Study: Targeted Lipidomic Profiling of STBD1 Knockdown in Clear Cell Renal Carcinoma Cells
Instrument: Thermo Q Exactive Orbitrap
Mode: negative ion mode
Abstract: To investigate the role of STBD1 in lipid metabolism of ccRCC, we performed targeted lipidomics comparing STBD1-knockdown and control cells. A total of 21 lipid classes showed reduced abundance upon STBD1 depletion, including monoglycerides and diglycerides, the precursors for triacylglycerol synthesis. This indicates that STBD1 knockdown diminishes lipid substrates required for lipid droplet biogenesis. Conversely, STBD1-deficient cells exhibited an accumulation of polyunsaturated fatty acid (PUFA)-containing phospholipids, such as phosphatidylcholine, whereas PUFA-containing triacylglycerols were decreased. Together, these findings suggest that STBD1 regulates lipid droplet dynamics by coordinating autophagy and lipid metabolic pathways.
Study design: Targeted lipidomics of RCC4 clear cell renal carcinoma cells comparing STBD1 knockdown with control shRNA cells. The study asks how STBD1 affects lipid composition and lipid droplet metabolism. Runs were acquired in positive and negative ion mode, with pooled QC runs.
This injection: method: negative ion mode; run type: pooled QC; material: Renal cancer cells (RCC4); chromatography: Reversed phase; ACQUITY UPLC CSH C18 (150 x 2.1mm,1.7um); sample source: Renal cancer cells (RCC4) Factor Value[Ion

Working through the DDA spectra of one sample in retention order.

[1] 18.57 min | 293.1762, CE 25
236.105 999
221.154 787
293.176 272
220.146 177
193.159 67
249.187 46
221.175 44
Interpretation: The ion is C17H25O4-.
Fragment ions: 193.159 C13H21O-; 220.146 C14H20O2-•; 221.154 C14H21O2- (C3H4O2 lost); 236.105 C13H16O4-•; 293.176 C17H25O4- precursor

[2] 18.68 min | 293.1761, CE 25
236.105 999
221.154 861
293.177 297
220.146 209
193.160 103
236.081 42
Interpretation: The ion is C17H25O4-.
Fragment ions: 193.160 C13H21O-; 220.146 C14H20O2-•; 221.154 C14H21O2- (C3H4O2 lost); 236.105 C13H16O4-•; 293.177 C17H25O4- precursor

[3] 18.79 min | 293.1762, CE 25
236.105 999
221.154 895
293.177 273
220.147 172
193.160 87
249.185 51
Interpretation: The ion is C17H25O4-.
Fragment ions: 193.160 C13H21O-; 220.147 C14H20O2-•; 221.154 C14H21O2- (C3H4O2 lost); 236.105 C13H16O4-•; 249.185 C16H25O2- (CO2 lost); 293.177 C17H25O4- precursor

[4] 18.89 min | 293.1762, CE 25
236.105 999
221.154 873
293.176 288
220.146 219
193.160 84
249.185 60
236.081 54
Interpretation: Ion C17H25O4-, likely [M-H]- of C17H26O4; structure open.
Structure candidates for C17H26O4 [M-H]-, most likely first: CC(C)(C)C1=CC(O)(CCC(=O)O)C=C(C(C)(C)C)C1=O: 36%; CCOC(=O)C1=CC(O)(C(C)(C)C)C(=O)C(C(C)(C)C)=C1: 4%; (3,5-ditert-butyl-4-hydroxyphenyl) 3-hydroxypropanoate, CC(C)(C)c1cc(OC(=O)CCO)cc(C(C)(C)C)c1O: 4%; other: 56%
Fragment ions: 193.160 C13H21O-; 220.146 C14H20O2-•; 221.154 C14H21O2- (C3H4O2 lost); 236.105 C13H16O4-•; 249.185 C16H25O2- (CO2 lost); 293.176 C17H25O4- precursor

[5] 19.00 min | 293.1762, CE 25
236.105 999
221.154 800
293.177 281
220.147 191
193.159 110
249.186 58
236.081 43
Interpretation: The ion is C17H25O4-.
Fragment ions: 193.159 C13H21O-; 220.147 C14H20O2-•; 221.154 C14H21O2- (C3H4O2 lost); 236.105 C13H16O4-•; 249.186 C16H25O2- (CO2 lost); 293.177 C17H25O4- precursor

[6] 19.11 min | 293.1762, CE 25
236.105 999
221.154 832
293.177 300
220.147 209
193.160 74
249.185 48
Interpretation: The ion is C17H25O4-.
Fragment ions: 193.160 C13H21O-; 220.147 C14H20O2-•; 221.154 C14H21O2- (C3H4O2 lost); 236.105 C13H16O4-•; 249.185 C16H25O2- (CO2 lost); 293.177 C17H25O4- precursor

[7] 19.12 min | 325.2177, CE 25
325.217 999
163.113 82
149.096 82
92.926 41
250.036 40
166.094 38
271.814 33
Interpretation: Ion C22H29O2-, likely [M-H]- of C22H30O2; structure open.
Structure candidates for C22H30O2 [M-H]-, most likely first: CC(C)(C)c1ccc(O)c(CCc2cc(C(C)(C)C)ccc2O)c1: 5%; CC(C)(C)c1cccc(CCc2cccc(C(C)(C)C)c2O)c1O: 4%; Cc1cc(Cc2cc(C)cc(C(C)(C)C)c2O)c(O)c(C(C)C)c1: 3%; other: 88%
Fragment ions: 149.096 C10H13O-; 163.113 C11H15O-; 325.217 C22H29O2- precursor

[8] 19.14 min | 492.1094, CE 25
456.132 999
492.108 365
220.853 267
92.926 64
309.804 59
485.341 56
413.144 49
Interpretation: Not annotated.

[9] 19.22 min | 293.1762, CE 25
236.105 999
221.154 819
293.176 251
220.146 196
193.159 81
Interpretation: The ion is C17H25O4-.
Fragment ions: 193.159 C13H21O-; 220.146 C14H20O2-•; 221.154 C14H21O2- (C3H4O2 lost); 236.105 C13H16O4-•; 293.176 C17H25O4- precursor

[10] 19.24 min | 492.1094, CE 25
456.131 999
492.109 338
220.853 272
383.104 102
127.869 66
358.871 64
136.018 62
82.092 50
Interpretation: Not annotated.

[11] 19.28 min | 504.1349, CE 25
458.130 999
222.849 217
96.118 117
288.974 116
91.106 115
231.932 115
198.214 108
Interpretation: No confident match or formula.

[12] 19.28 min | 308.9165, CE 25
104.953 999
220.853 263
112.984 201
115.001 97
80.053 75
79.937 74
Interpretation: No confident match or formula.

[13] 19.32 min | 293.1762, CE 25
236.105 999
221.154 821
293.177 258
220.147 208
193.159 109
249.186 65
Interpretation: The ion is C17H25O4-.
Fragment ions: 193.159 C13H21O-; 220.147 C14H20O2-•; 221.154 C14H21O2- (C3H4O2 lost); 236.105 C13H16O4-•; 249.186 C16H25O2- (CO2 lost); 293.177 C17H25O4- precursor

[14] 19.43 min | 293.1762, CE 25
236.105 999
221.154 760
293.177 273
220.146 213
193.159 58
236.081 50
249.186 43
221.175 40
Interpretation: The ion is C17H25O4-.
Fragment ions: 193.159 C13H21O-; 220.146 C14H20O2-•; 221.154 C14H21O2- (C3H4O2 lost); 236.105 C13H16O4-•; 249.186 C16H25O2- (CO2 lost); 293.177 C17H25O4- precursor

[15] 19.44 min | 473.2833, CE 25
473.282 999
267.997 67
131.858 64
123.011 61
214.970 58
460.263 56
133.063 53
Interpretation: Unknown.

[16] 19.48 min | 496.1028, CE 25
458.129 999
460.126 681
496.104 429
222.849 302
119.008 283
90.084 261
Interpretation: Not annotated.

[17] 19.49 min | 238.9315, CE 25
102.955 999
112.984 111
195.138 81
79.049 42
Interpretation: No confident match or formula.

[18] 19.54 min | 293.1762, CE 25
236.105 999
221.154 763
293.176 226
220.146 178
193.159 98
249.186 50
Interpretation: The ion is C17H25O4-.
Fragment ions: 193.159 C13H21O-; 220.146 C14H20O2-•; 221.154 C14H21O2- (C3H4O2 lost); 236.105 C13H16O4-•; 249.186 C16H25O2- (CO2 lost); 293.176 C17H25O4- precursor

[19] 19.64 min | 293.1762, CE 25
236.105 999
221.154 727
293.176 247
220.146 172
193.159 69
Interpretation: Ion C17H25O4-, likely [M-H]- of C17H26O4; structure open.
Structure candidates for C17H26O4 [M-H]-, most likely first: CC(C)(C)C1=CC(O)(CCC(=O)O)C=C(C(C)(C)C)C1=O: 37%; CCOC(=O)C1=CC(O)(C(C)(C)C)C(=O)C(C(C)(C)C)=C1: 4%; (3,5-ditert-butyl-4-hydroxyphenyl) 3-hydroxypropanoate, CC(C)(C)c1cc(OC(=O)CCO)cc(C(C)(C)C)c1O: 4%; other: 55%
Fragment ions: 193.159 C13H21O-; 220.146 C14H20O2-•; 221.154 C14H21O2- (C3H4O2 lost); 236.105 C13H16O4-•; 293.176 C17H25O4- precursor

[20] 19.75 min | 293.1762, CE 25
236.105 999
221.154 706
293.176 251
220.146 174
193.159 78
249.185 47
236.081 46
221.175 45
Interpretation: The ion is C17H25O4-.
Fragment ions: 193.159 C13H21O-; 220.146 C14H20O2-•; 221.154 C14H21O2- (C3H4O2 lost); 236.105 C13H16O4-•; 249.185 C16H25O2- (CO2 lost); 293.176 C17H25O4- precursor

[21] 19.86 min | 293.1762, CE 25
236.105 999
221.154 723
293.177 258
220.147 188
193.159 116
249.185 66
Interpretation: The ion is C17H25O4-.
Fragment ions: 193.159 C13H21O-; 220.147 C14H20O2-•; 221.154 C14H21O2- (C3H4O2 lost); 236.105 C13H16O4-•; 249.185 C16H25O2- (CO2 lost); 293.177 C17H25O4- precursor

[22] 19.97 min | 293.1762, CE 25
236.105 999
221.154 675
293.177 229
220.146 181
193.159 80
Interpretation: Ion C17H25O4-, likely [M-H]- of C17H26O4; structure open.
Structure candidates for C17H26O4 [M-H]-, most likely first: CC(C)(C)C1=CC(O)(CCC(=O)O)C=C(C(C)(C)C)C1=O: 37%; CCOC(=O)C1=CC(O)(C(C)(C)C)C(=O)C(C(C)(C)C)=C1: 4%; (3,5-ditert-butyl-4-hydroxyphenyl) 3-hydroxypropanoate, CC(C)(C)c1cc(OC(=O)CCO)cc(C(C)(C)C)c1O: 4%; other: 55%
Fragment ions: 193.159 C13H21O-; 220.146 C14H20O2-•; 221.154 C14H21O2- (C3H4O2 lost); 236.105 C13H16O4-•; 293.177 C17H25O4- precursor

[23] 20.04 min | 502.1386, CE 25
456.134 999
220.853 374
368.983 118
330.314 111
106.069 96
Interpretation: Not annotated.

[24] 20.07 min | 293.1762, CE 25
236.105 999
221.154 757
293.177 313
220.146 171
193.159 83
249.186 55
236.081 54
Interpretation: The ion is C17H25O4-.
Fragment ions: 193.159 C13H21O-; 220.146 C14H20O2-•; 221.154 C14H21O2- (C3H4O2 lost); 236.105 C13H16O4-•; 249.186 C16H25O2- (CO2 lost); 293.177 C17H25O4- precursor

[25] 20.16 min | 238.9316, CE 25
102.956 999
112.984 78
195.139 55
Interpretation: No confident match or formula.

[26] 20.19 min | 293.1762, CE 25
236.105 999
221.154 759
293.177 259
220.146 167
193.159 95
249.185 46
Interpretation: The ion is C17H25O4-.
Fragment ions: 193.159 C13H21O-; 220.146 C14H20O2-•; 221.154 C14H21O2- (C3H4O2 lost); 236.105 C13H16O4-•; 293.177 C17H25O4- precursor

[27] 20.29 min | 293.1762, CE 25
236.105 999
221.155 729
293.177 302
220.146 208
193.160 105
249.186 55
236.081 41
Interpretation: The ion is C17H25O4-.
Fragment ions: 193.160 C13H21O-; 220.146 C14H20O2-•; 221.155 C14H21O2- (C3H4O2 lost); 236.105 C13H16O4-•; 249.186 C16H25O2- (CO2 lost); 293.177 C17H25O4- precursor

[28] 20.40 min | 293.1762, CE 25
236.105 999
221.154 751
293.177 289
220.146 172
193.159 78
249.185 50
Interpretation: The ion is C17H25O4-.
Fragment ions: 193.159 C13H21O-; 220.146 C14H20O2-•; 221.154 C14H21O2- (C3H4O2 lost); 236.105 C13H16O4-•; 293.177 C17H25O4- precursor

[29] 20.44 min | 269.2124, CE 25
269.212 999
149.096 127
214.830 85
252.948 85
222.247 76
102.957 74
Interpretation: Unknown.

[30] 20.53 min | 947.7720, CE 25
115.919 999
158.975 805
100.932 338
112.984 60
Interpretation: Unknown.

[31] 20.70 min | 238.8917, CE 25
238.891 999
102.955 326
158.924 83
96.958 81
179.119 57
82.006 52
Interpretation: Not annotated.

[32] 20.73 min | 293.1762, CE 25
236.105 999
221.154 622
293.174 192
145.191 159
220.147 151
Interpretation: Ion C17H25O4-, likely [M-H]- of C17H26O4; structure open.
Structure candidates for C17H26O4 [M-H]-, most likely first: CC(C)(C)C1=CC(O)(CCC(=O)O)C=C(C(C)(C)C)C1=O: 37%; CCOC(=O)C1=CC(O)(C(C)(C)C)C(=O)C(C(C)(C)C)=C1: 4%; (3,5-ditert-butyl-4-hydroxyphenyl) 3-hydroxypropanoate, CC(C)(C)c1cc(OC(=O)CCO)cc(C(C)(C)C)c1O: 4%; other: 55%
Fragment ions: 220.147 C14H20O2-•; 221.154 C14H21O2- (C3H4O2 lost); 236.105 C13H16O4-•; 293.174 C17H25O4- precursor

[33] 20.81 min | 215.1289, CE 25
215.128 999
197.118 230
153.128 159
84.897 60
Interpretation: Ion C11H19O4-, likely [M-H]- of C11H20O4; structure open.
Structure candidates for C11H20O4 [M-H]-, most likely first: Undecanedioic acid, O=C(O)CCCCCCCCCC(=O)O: 41%; O=C(O)CCC(=O)CCCCCCCO (in silico): 3%; other: 56%
Fragment ions: 153.128 C10H17O- (CH2O3 lost); 197.118 C11H17O3- (H2O lost); 215.128 C11H19O4- precursor

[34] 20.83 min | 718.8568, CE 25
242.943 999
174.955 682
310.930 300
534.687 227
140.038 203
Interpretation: Not annotated.

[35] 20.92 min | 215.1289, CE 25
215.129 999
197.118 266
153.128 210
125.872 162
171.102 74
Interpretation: Ion C11H19O4-, likely [M-H]- of C11H20O4; structure open. Likely class: Fatty Acyls.
Structure candidates for C11H20O4 [M-H]-, most likely first: Undecanedioic acid, O=C(O)CCCCCCCCCC(=O)O: 30%; other: 70%
Fragment ions: 153.128 C10H17O- (CH2O3 lost); 171.102 C9H15O3- (C2H4O lost); 197.118 C11H17O3- (H2O lost); 215.129 C11H19O4- precursor

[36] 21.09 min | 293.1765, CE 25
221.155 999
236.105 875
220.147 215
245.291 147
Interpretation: Ion C17H25O4-, likely [M-H]- of C17H26O4; structure open.
Structure candidates for C17H26O4 [M-H]-, most likely first: CC(C)(C)C1=CC(O)(CCC(=O)O)C=C(C(C)(C)C)C1=O: 37%; CCOC(=O)C1=CC(O)(C(C)(C)C)C(=O)C(C(C)(C)C)=C1: 4%; (3,5-ditert-butyl-4-hydroxyphenyl) 3-hydroxypropanoate, CC(C)(C)c1cc(OC(=O)CCO)cc(C(C)(C)C)c1O: 4%; other: 55%
Fragment ions: 220.147 C14H20O2-•; 221.155 C14H21O2- (C3H4O2 lost); 236.105 C13H16O4-•

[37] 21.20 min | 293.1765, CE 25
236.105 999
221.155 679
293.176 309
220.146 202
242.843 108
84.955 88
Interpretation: Ion C17H25O4-, likely [M-H]- of C17H26O4; structure open.
Structure candidates for C17H26O4 [M-H]-, most likely first: CC(C)(C)C1=CC(O)(CCC(=O)O)C=C(C(C)(C)C)C1=O: 37%; CCOC(=O)C1=CC(O)(C(C)(C)C)C(=O)C(C(C)(C)C)=C1: 4%; (3,5-ditert-butyl-4-hydroxyphenyl) 3-hydroxypropanoate, CC(C)(C)c1cc(OC(=O)CCO)cc(C(C)(C)C)c1O: 4%; other: 55%
Fragment ions: 220.146 C14H20O2-•; 221.155 C14H21O2- (C3H4O2 lost); 236.105 C13H16O4-•; 293.176 C17H25O4- precursor

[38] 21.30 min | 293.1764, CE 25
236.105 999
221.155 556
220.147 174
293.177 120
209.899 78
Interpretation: Ion C17H25O4-, likely [M-H]- of C17H26O4; structure open.
Structure candidates for C17H26O4 [M-H]-, most likely first: CC(C)(C)C1=CC(O)(CCC(=O)O)C=C(C(C)(C)C)C1=O: 37%; CCOC(=O)C1=CC(O)(C(C)(C)C)C(=O)C(C(C)(C)C)=C1: 4%; (3,5-ditert-butyl-4-hydroxyphenyl) 3-hydroxypropanoate, CC(C)(C)c1cc(OC(=O)CCO)cc(C(C)(C)C)c1O: 4%; other: 55%
Fragment ions: 220.147 C14H20O2-•; 221.155 C14H21O2- (C3H4O2 lost); 236.105 C13H16O4-•; 293.177 C17H25O4- precursor
